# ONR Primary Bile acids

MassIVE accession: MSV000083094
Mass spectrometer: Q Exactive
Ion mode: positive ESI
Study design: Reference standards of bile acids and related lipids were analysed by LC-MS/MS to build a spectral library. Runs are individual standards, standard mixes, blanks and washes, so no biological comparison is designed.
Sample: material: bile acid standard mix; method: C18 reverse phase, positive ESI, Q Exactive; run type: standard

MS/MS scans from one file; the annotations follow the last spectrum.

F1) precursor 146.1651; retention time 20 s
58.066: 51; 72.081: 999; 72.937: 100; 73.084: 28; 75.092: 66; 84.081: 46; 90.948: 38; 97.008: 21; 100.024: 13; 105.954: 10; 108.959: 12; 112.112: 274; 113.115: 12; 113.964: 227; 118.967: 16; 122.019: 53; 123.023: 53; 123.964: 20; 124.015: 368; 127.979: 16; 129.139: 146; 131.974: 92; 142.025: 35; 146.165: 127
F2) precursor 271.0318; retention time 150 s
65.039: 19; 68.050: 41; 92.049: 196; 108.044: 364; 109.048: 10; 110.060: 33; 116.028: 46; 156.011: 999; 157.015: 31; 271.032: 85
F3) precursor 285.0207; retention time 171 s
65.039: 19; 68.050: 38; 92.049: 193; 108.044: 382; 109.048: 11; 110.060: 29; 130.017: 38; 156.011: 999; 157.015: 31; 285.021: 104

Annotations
F1 (146.1651): C7H19N3, seen as [M+H]+; assigned to spermidine, NCCCCNCCCN.
Peak formulas, by exact mass: 58.066 = C3H8N+; 72.081 = C4H10N+; 75.092 = C3H11N2+; 129.139 = C7H17N2+; 146.165 = precursor
Ranked candidates for C7H19N3 [M+H]+: spermidine, NCCCCNCCCN: 97%; other: 3%
F2 (271.0318): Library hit: sulfamethizole; C9H10N4O2S2; [M+H]+; Cc1nnc(NS(=O)(=O)c2ccc(N)cc2)s1.
Peak formulas, by exact mass: 65.039 = C5H5+; 68.050 = C4H6N+; 92.049 = C6H6N+; 108.044 = C6H6NO+; 110.060 = C6H8NO+; 116.028 = C3H6N3S+; 156.011 = C6H6NO2S+; 271.032 = precursor
F3 (285.0207): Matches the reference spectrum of Sulfachloropyridazine. Formula C10H9ClN4O2S, ion [M+H]+, structure Nc1ccc(S(=O)(=O)Nc2ccc(Cl)nn2)cc1. Alternative with the same formula: Sulfaclozine (Nc1ccc(S(=O)(=O)Nc2cncc(Cl)n2)cc1).
Peak formulas, by exact mass: 65.039 = C5H5+; 68.050 = C4H6N+; 92.049 = C6H6N+; 108.044 = C6H6NO+; 110.060 = C6H8NO+; 130.017 = C4H5ClN3+; 156.011 = C6H6NO2S+; 285.021 = precursor
